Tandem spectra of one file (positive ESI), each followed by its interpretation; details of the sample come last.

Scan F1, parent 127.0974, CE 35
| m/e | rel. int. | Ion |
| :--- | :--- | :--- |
| 85.076 | 1000 | C4H9N2+ (CH2N2 lost) |
| 110.071 | 409 | C5H8N3+ (NH3 lost) |
| 127.097 | 376 | precursor |
| 68.049 | 303 | C4H6N+ (CH5N3 lost) |
| 66.925 | 23 |  |
| 59.047 | 21 |  |
| 63.999 | 21 |  |
| 51.040 | 20 |  |
Identity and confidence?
Ion C5H11N4+, likely [M+H]+ of C5H10N4; structure open. Class: Organonitrogen compounds. (p = 0.87). RT = 4.6 min.
Ranked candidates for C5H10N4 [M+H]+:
  2-(3-cyanopropyl)guanidine, N#CCCCN=C(N)N (49%)
  5,6-dihydro-1H-pyridazine-2-carboximidamide, N=C(N)N1C=CCCN1 (4%)
  none of these (47%)

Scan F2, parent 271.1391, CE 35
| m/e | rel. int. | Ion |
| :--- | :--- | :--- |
| 98.060 | 1000 | C5H8NO+ |
| 126.054 | 600 | C6H8NO2+ |
| 169.096 | 405 | C8H13N2O2+ |
| 197.091 | 397 | C9H13N2O3+ (C2H6N2O lost) |
| 70.065 | 278 | C4H8N+ |
| 183.076 | 88 | C8H11N2O3+ (C3H8N2O lost) |
| 254.113 | 41 | C11H16N3O4+ (NH3 lost) |
| 253.129 | 36 |  |
| 201.781 | 36 |  |
| 75.055 | 35 |  |
| 156.076 | 34 |  |
| 72.080 | 29 |  |
| 238.283 | 29 |  |
| 68.094 | 26 |  |
| 76.988 | 23 |  |
Best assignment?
Ion C11H19N4O4+, likely [M+H]+ of C11H18N4O4; structure open. Class: Carboxylic acids and derivatives. (p = 0.99). RT = 4.6 min.
Ranked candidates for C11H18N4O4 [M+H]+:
  CC(NC(=O)C1CCCN1C=O)C(=O)NCC(N)=O (in silico) (15%)
  none of these (85%)

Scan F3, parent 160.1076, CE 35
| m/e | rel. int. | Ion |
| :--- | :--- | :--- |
| 101.059 | 1000 | C5H9O2+ (CH5N3 lost) |
| 59.049 | 731 | C3H7O+ |
| 160.107 | 350 | precursor |
| 100.075 | 109 | C5H10NO+ (CH4N2O lost) |
| 118.086 | 107 | C5H12NO2+ (CH2N2 lost) |
| 86.060 | 102 | C4H8NO+ (C2H6N2O lost) |
| 68.049 | 84 | C4H6N+ (C2H8N2O2 lost) |
| 63.093 | 79 |  |
| 87.928 | 72 |  |
| 104.907 | 71 |  |
| 50.930 | 68 |  |
Identity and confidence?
Ion C6H14N3O2+, likely [M+H]+ of C6H13N3O2; structure open. Class: Carboxylic acids and derivatives. (p = 0.97). RT = 4.6 min.
Ranked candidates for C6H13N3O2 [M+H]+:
  Guanidinobutyric acid methyl ester, COC(=O)CCCNC(=N)N (48%)
  none of these (52%)

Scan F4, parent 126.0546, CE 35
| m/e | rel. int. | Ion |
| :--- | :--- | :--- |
| 126.054 | 1000 | precursor |
| 53.038 | 86 | C4H5+ (C2H3NO2 lost) |
| 71.012 | 81 | C3H3O2+ (C3H5N lost) |
| 56.049 | 80 | C3H6N+ (C3H2O2 lost) |
| 81.033 | 74 | C5H5O+ (CH3NO lost) |
| 108.044 | 51 | C6H6NO+ (H2O lost) |
| 54.033 | 46 | C3H4N+ (C3H4O2 lost) |
| 80.049 | 41 | C5H6N+ (CH2O2 lost) |
| 71.060 | 32 |  |
| 55.054 | 32 | C4H7+ (C2HNO2 lost) |
| 57.033 | 31 | C3H5O+ (C3H3NO lost) |
| 70.065 | 27 | C4H8N+ (C2O2 lost) |
| 55.017 | 23 | C3H3O+ (C3H5NO lost) |
| 98.060 | 22 | C5H8NO+ (CO lost) |
| 109.028 | 21 | C6H5O2+ (NH3 lost) |
| 111.031 | 18 | C5H5NO2+• |
| 98.071 | 16 |  |
| 56.965 | 16 |  |
Best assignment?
Composition C6H8NO2+; not identified further. (p = 1.00). RT = 4.6 min

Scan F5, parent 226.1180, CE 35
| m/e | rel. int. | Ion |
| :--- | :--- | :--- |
| 70.065 | 1000 | C4H8N+ |
| 209.091 | 487 | C10H13N2O3+ (NH3 lost) |
| 181.096 | 387 | C9H13N2O2+ (CH3NO lost) |
| 84.044 | 377 | C4H6NO+ |
| 54.976 | 125 |  |
| 107.863 | 97 |  |
Annotation?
Ion C10H16N3O3+, likely [M+H]+ of C10H15N3O3; structure open. Class: Carboxylic acids and derivatives. (p = 0.87). RT = 4.6 min.
Ranked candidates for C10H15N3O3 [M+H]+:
  NC(=O)CCC1NC(=O)C2CCCN2C1=O (in silico) (20%)
  NC(=O)C1CCC(=O)N2CCCC2C(=O)N1 (4%)
  NC(=O)C1CCCN1C(=O)C1CCC(=O)N1 (3%)
  none of these (73%)

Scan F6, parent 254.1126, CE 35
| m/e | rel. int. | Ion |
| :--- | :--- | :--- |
| 98.060 | 1000 | C5H8NO+ |
| 126.055 | 678 | C6H8NO2+ |
| 87.044 | 676 | C4H7O2+ |
| 70.065 | 524 | C4H8N+ |
| 254.110 | 427 | precursor |
| 240.919 | 334 |  |
| 219.793 | 280 |  |
| 85.874 | 261 |  |
Identity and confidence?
Composition C11H16N3O4+; not identified further. (p = 0.98). RT = 4.6 min

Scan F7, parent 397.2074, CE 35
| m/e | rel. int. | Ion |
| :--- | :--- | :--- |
| 173.091 | 1000 | C7H13N2O3+ |
| 98.060 | 996 | C5H8NO+ |
| 116.070 | 884 | C5H10NO2+ |
| 197.127 | 802 | C10H17N2O2+ |
| 126.054 | 605 | C6H8NO2+ |
| 225.122 | 562 | C11H17N2O3+ |
| 70.065 | 518 | C4H8N+ |
| 282.144 | 334 | C13H20N3O4+ |
| 246.177 | 182 |  |
| 305.838 | 160 |  |
| 228.947 | 155 |  |
Identity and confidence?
Ion C18H29N4O6+, likely [M+H]+ of C18H28N4O6; structure open. Class: Polypeptides. (p = 0.96). RT = 4.7 min.
Ranked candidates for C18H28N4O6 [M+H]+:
  CC(C)C(NC(=O)C1CCCN1C=O)C(=O)NCC(=O)N1CCCC1C(=O)O (in silico) (20%)
  none of these (80%)

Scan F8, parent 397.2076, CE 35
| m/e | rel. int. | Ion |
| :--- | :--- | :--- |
| 173.091 | 1000 | C7H13N2O3+ |
| 116.070 | 955 | C5H10NO2+ |
| 98.059 | 799 | C5H8NO+ |
| 197.128 | 725 | C10H17N2O2+ |
| 126.054 | 540 | C6H8NO2+ |
| 225.122 | 529 | C11H17N2O3+ |
| 282.143 | 302 | C13H20N3O4+ |
| 70.065 | 266 | C4H8N+ |
| 189.184 | 208 | C11H25O2+ |
| 267.194 | 207 | C16H27O3+ |
| 284.073 | 191 | C10H12N4O6+• |
| 269.866 | 190 |  |
| 270.919 | 184 |  |
| 165.091 | 180 | C10H13O2+ |
| 177.007 | 178 |  |
Identity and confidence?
Ion C18H29N4O6+, likely [M+H]+ of C18H28N4O6; structure open. Class: Polypeptides. (p = 0.94). RT = 4.5 min.
Ranked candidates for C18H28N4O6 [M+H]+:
  CC(C)C(NC(=O)C1CCCN1C=O)C(=O)NCC(=O)N1CCCC1C(=O)O (in silico) (20%)
  none of these (80%)

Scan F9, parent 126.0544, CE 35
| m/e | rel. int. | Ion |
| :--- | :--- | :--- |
| 126.054 | 1000 | precursor |
| 53.038 | 89 | C4H5+ (C2H3NO2 lost) |
| 71.012 | 71 | C3H3O2+ (C3H5N lost) |
| 81.033 | 67 | C5H5O+ (CH3NO lost) |
| 56.049 | 62 | C3H6N+ (C3H2O2 lost) |
| 70.065 | 41 | C4H8N+ (C2O2 lost) |
| 54.033 | 41 | C3H4N+ (C3H4O2 lost) |
| 55.054 | 35 | C4H7+ (C2HNO2 lost) |
| 108.044 | 31 | C6H6NO+ (H2O lost) |
| 80.049 | 28 | C5H6N+ (CH2O2 lost) |
| 109.028 | 26 | C6H5O2+ (NH3 lost) |
| 57.033 | 20 | C3H5O+ (C3H3NO lost) |
| 98.060 | 20 | C5H8NO+ (CO lost) |
| 82.967 | 14 |  |
| 102.044 | 12 |  |
| 84.959 | 11 |  |
| 68.997 | 11 | C3HO2+ (C3H7N lost) |
| 83.036 | 11 |  |
What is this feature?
Composition C6H8NO2+; not identified further. (p = 1.00). RT = 4.7 min

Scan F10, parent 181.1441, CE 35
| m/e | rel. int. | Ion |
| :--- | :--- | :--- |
| 70.065 | 1000 | C4H8N+ |
| 112.086 | 147 | C5H10N3+ (C4H7N lost) |
| 66.888 | 47 |  |
| 125.071 | 46 |  |
| 110.842 | 44 |  |
Identity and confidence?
Composition C9H17N4+; not identified further. (p = 0.99). RT = 4.7 min

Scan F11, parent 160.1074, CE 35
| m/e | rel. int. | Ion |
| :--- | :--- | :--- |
| 101.059 | 1000 | C5H9O2+ (CH5N3 lost) |
| 59.049 | 708 | C3H7O+ |
| 100.075 | 582 | C5H10NO+ (CH4N2O lost) |
| 160.107 | 206 | precursor |
| 82.065 | 182 | C5H8N+ (CH6N2O2 lost) |
| 55.054 | 165 | C4H7+ |
| 86.060 | 159 | C4H8NO+ (C2H6N2O lost) |
| 144.065 | 113 |  |
| 143.081 | 78 | C6H11N2O2+ (NH3 lost) |
| 57.070 | 69 | C4H9+ |
| 106.083 | 63 |  |
| 103.851 | 55 |  |
| 115.939 | 52 |  |
Annotation?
Ion C6H14N3O2+, likely [M+H]+ of C6H13N3O2; structure open. (p = 0.97). RT = 4.6 min.
Ranked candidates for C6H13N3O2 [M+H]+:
  delta-guanidinovaleric acid, N=C(N)NCCCCC(=O)O (34%)
  none of these (66%)

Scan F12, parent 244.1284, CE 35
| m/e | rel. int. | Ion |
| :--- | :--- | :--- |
| 88.075 | 1000 | C4H10NO+ |
| 145.097 | 304 | C6H13N2O2+ (C4H5NO2 lost) |
| 86.060 | 273 | C4H8NO+ |
| 86.096 | 127 | C5H12N+ |
| 70.065 | 108 | C4H8N+ |
| 133.051 | 97 |  |
| 58.999 | 89 |  |
| 185.162 | 81 |  |
| 93.023 | 81 |  |
| 76.080 | 80 |  |
| 226.118 | 79 | C10H16N3O3+ (H2O lost) |
| 225.886 | 78 |  |
| 59.001 | 77 |  |
| 184.059 | 74 | C8H10NO4+ (C2H8N2 lost) |
| 54.027 | 72 |  |
What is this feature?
Composition C10H18N3O4+; not identified further. (p = 0.98). RT = 4.7 min.
Ranked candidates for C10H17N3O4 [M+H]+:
  CC(=O)NCC(=O)NCC(=O)N1CCOCC1 (in silico) (14%)
  none of these (86%)

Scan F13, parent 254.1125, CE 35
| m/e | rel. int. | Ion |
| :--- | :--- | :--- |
| 98.060 | 1000 | C5H8NO+ |
| 126.054 | 475 | C6H8NO2+ |
| 169.096 | 286 | C8H13N2O2+ (C3H3NO2 lost) |
| 197.091 | 126 | C9H13N2O3+ (C2H3NO lost) |
| 70.065 | 119 | C4H8N+ |
| 183.076 | 82 | C8H11N2O3+ (C3H5NO lost) |
| 90.963 | 40 |  |
| 112.927 | 39 |  |
| 88.020 | 38 |  |
| 106.082 | 33 |  |
What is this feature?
Composition C11H16N3O4+; not identified further. (p = 0.99). RT = 4.6 min

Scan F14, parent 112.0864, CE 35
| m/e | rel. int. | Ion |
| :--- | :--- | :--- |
| 70.065 | 1000 | C4H8N+ (CH2N2 lost) |
| 83.044 | 28 |  |
| 57.013 | 27 |  |
| 51.051 | 24 |  |
Which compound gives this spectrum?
Composition C5H10N3+; not identified further. (p = 1.00). RT = 4.6 min

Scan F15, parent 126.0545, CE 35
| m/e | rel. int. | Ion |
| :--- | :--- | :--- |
| 126.054 | 1000 | precursor |
| 53.038 | 68 | C4H5+ (C2H3NO2 lost) |
| 81.033 | 55 | C5H5O+ (CH3NO lost) |
| 71.012 | 54 | C3H3O2+ (C3H5N lost) |
| 56.049 | 48 | C3H6N+ (C3H2O2 lost) |
| 55.054 | 46 | C4H7+ (C2HNO2 lost) |
| 80.049 | 43 | C5H6N+ (CH2O2 lost) |
| 109.028 | 36 | C6H5O2+ (NH3 lost) |
| 108.044 | 30 | C6H6NO+ (H2O lost) |
| 70.065 | 25 | C4H8N+ (C2O2 lost) |
| 54.034 | 21 | C3H4N+ (C3H4O2 lost) |
| 55.018 | 16 | C3H3O+ (C3H5NO lost) |
| 57.033 | 15 | C3H5O+ (C3H3NO lost) |
| 83.036 | 14 |  |
| 98.071 | 13 |  |
| 56.060 | 13 |  |
| 68.997 | 12 | C3HO2+ (C3H7N lost) |
| 84.044 | 12 | C4H6NO+ (C2H2O lost) |
What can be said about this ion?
Composition C6H8NO2+; not identified further. (p = 1.00). RT = 4.6 min

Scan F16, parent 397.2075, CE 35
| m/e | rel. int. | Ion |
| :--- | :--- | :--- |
| 197.128 | 1000 | C10H17N2O2+ |
| 173.091 | 946 | C7H13N2O3+ |
| 116.070 | 819 | C5H10NO2+ |
| 98.060 | 579 | C5H8NO+ |
| 126.054 | 507 | C6H8NO2+ |
| 70.065 | 488 | C4H8N+ |
| 282.143 | 388 | C13H20N3O4+ |
| 225.122 | 371 | C11H17N2O3+ |
| 361.269 | 205 |  |
| 369.290 | 182 |  |
| 268.187 | 180 |  |
| 114.118 | 169 |  |
| 96.892 | 165 |  |
Annotation?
Ion C18H29N4O6+, likely [M+H]+ of C18H28N4O6; structure open. Class: Polypeptides. (p = 0.94). RT = 4.6 min.
Ranked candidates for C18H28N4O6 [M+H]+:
  CC(C)C(NC(=O)C1CCCN1C=O)C(=O)NCC(=O)N1CCCC1C(=O)O (in silico) (20%)
  none of these (80%)

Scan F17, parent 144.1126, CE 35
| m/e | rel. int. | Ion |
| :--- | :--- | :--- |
| 85.064 | 1000 | C5H9O+ (CH5N3 lost) |
| 84.080 | 542 | C5H10N+ (CH4N2O lost) |
| 60.055 | 296 |  |
| 144.112 | 216 | precursor |
| 70.065 | 77 | C4H8N+ (C2H6N2O lost) |
| 123.146 | 61 |  |
| 100.865 | 60 |  |
| 83.084 | 51 |  |
What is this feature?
Ion C6H14N3O+, likely [M+H]+ of C6H13N3O; structure open. (p = 0.99). RT = 4.6 min.
Ranked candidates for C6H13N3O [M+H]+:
  2-(4-oxopentyl)guanidine, CC(=O)CCCN=C(N)N (28%)
  none of these (72%)

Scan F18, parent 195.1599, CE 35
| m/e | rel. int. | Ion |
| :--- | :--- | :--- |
| 70.065 | 1000 | C4H8N+ |
| 112.086 | 338 | C5H10N3+ (C5H9N lost) |
| 89.059 | 89 |  |
| 195.160 | 47 | precursor |
| 84.080 | 24 |  |
Best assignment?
Composition C10H19N4+; not identified further. (p = 0.98). RT = 4.6 min

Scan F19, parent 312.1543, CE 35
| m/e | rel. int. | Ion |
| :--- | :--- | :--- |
| 86.096 | 1000 | C5H12N+ |
| 114.054 | 400 | C5H8NO2+ |
| 266.149 | 191 | C13H20N3O3+ (CH2O2 lost) |
| 142.048 | 172 | C6H8NO3+ |
| 76.909 | 133 |  |
| 256.849 | 132 |  |
What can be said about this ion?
Composition C14H22N3O5+; not identified further. (p = 0.95). RT = 4.6 min

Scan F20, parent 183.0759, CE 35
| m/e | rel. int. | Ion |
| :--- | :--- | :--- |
| 70.065 | 1000 | C4H8N+ |
| 68.049 | 110 | C4H6N+ |
| 98.059 | 100 | C5H8NO+ (C3H3NO2 lost) |
| 113.963 | 99 |  |
| 71.068 | 69 |  |
| 148.039 | 58 | C8H6NO2+ (H2O + NH3 lost) |
What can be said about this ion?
Composition C8H11N2O3+; not identified further. (p = 0.98). RT = 4.5 min

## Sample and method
Species: Homo sapiens
Instrument: Obitrap ID-X Tribrid
Study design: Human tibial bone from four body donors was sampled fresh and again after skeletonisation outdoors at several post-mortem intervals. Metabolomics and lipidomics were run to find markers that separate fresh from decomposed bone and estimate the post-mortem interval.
Clinical group: deceased body donor
Method: HILIC, positive ESI, metabolomics
Decomposition stage: Skeletonised
Time: 790 days post-mortem
Material: tibial bone
Dataset: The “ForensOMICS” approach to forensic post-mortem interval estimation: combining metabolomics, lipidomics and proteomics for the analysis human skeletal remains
